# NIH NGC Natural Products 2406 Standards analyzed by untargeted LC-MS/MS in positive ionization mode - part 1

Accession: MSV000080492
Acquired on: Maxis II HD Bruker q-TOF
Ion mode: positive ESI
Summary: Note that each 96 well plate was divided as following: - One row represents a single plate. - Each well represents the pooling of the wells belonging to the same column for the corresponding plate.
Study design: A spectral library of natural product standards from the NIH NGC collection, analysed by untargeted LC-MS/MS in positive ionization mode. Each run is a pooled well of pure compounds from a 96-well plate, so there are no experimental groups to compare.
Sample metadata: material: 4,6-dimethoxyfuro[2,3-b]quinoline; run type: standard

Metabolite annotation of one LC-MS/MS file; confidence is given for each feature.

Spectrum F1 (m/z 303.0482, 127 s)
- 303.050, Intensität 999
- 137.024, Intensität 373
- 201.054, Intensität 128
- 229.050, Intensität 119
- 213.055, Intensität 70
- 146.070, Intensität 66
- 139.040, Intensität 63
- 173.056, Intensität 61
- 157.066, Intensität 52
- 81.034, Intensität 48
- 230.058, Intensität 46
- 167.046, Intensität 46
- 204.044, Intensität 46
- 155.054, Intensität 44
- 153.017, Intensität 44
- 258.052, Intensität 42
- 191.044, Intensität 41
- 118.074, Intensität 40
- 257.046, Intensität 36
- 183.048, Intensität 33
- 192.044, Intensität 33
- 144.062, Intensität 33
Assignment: Composition C15H11O7+; not identified further. (p = 0.99).
Peak formulas, by exact mass: m/z 81.034 C5H5O+; m/z 137.024 C7H5O3+; m/z 139.040 C7H7O3+; m/z 153.017 C7H5O4+; m/z 157.066 C11H9O+; m/z 201.054 C12H9O3+; m/z 213.055 C13H9O3+ (loss of C2H2O4); m/z 229.050 C13H9O4+ (loss of C2H2O3); m/z 257.046 C14H9O5+ (loss of CH2O2); m/z 303.050 C15H11O7+ precursor

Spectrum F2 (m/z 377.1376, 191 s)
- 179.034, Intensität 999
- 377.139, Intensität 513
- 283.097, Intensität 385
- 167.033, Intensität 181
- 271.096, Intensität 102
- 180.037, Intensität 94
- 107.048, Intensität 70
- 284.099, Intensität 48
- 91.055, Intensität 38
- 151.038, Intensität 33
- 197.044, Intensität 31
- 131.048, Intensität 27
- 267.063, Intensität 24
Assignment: C23H21O5+; most likely C23H20O5 as [M+H]+. No structure assigned. Class: Diarylheptanoids. (p = 0.99).
Peak formulas, by exact mass: m/z 107.048 C7H7O+; m/z 167.033 C8H7O4+; m/z 179.034 C9H7O4+; m/z 271.096 C16H15O4+; m/z 283.097 C17H15O4+ (loss of C6H6O); m/z 377.139 C23H21O5+ precursor

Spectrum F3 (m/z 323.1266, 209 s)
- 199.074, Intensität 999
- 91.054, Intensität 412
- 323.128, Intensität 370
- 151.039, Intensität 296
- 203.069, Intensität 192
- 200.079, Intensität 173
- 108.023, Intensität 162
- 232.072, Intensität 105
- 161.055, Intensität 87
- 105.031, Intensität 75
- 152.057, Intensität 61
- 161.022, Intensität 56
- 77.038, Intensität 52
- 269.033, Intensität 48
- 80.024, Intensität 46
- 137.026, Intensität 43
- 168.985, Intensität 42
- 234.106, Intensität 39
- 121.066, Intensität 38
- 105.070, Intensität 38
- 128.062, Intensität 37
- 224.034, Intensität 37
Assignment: Composition C20H19O4+; not identified further. (p = 0.99).
Peak formulas, by exact mass: m/z 77.038 C6H5+; m/z 91.054 C7H7+; m/z 151.039 C8H7O3+; m/z 161.022 C9H5O3+; m/z 199.074 C13H11O2+; m/z 203.069 C12H11O3+; m/z 323.128 C20H19O4+ precursor

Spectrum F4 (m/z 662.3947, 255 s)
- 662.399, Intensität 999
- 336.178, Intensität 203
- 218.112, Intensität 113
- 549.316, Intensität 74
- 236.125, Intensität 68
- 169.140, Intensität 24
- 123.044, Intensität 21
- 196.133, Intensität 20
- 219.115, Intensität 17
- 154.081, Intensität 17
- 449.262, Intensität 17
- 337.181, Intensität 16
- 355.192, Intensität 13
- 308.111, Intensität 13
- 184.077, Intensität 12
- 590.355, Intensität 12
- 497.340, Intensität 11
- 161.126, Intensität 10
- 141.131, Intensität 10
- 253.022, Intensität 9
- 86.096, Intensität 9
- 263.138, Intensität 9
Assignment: Enniatin B, CC(C)C1OC(=O)C(C(C)C)N(C)C(=O)C(C(C)C)OC(=O)C(C(C)C)N(C)C(=O)C(C(C)C)OC(=O)C(C(C)C)N(C)C1=O or a close isomer (C33H57N3O9, [M+Na]+). Class: Peptidomimetics. (p = 0.95).
Peak formulas, by exact mass: m/z 86.096 C5H12N+; m/z 123.044 C7H7O2+; m/z 154.081 C3H12N3O4+; m/z 184.077 C12H10NO+; m/z 662.399 C33H57N3NaO9+ precursor
Candidates for C33H57N3O9 [M+Na]+, with the chance of each: Enniatin B, CC(C)C1OC(=O)C(C(C)C)N(C)C(=O)C(C(C)C)OC(=O)C(C(C)C)N(C)C(=O)C(C(C)C)OC(=O)C(C(C)C)N(C)C1=O 0.30; other 0.70

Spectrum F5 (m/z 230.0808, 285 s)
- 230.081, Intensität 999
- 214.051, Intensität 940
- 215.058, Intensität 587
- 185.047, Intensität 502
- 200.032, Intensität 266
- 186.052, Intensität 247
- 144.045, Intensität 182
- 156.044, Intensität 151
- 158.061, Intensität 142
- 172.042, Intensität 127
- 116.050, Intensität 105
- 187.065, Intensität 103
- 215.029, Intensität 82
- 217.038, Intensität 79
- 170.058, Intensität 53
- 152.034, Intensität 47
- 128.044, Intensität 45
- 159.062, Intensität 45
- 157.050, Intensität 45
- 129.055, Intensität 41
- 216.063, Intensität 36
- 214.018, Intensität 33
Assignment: C13H12NO3+; most likely C13H11NO3 as [M+H]+. No structure assigned. Class: Quinolines and derivatives. (p = 0.97).
Peak formulas, by exact mass: m/z 116.050 C8H6N+; m/z 144.045 C9H6NO+ (loss of C4H6O2); m/z 152.034 C7H6NO3+ (loss of C6H6); m/z 156.044 C10H6NO+ (loss of C3H6O2); m/z 158.061 C10H8NO+ (loss of C3H4O2); m/z 200.032 C11H6NO3+ (loss of C2H6); m/z 214.051 C12H8NO3+ (loss of CH4); m/z 230.081 C13H12NO3+ precursor
Candidates for C13H11NO3 [M+H]+, with the chance of each: Pteleine, COc1ccc2nc3occc3c(OC)c2c1 0.06; gamma-Fagarine, COc1c2ccoc2nc2c(OC)cccc12 0.04; other 0.90

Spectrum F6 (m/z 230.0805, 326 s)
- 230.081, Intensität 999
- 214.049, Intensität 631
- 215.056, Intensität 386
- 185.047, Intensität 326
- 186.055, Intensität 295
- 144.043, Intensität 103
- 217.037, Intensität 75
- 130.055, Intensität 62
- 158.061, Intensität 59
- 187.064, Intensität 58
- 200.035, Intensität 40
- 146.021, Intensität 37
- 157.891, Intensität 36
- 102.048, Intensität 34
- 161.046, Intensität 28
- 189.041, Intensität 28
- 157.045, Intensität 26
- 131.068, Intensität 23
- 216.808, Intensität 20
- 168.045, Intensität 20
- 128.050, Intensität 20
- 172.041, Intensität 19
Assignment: C13H12NO3+; most likely C13H11NO3 as [M+H]+. No structure assigned. Class: Quinolines and derivatives. (p = 0.97).
Peak formulas, by exact mass: m/z 144.043 C9H6NO+ (loss of C4H6O2); m/z 158.061 C10H8NO+ (loss of C3H4O2); m/z 186.055 C11H8NO2+ (loss of C2H4O); m/z 200.035 C11H6NO3+ (loss of C2H6); m/z 214.049 C12H8NO3+ (loss of CH4); m/z 230.081 C13H12NO3+ precursor
Candidates for C13H11NO3 [M+H]+, with the chance of each: Pteleine, COc1ccc2nc3occc3c(OC)c2c1 0.07; gamma-Fagarine, COc1c2ccoc2nc2c(OC)cccc12 0.04; other 0.89
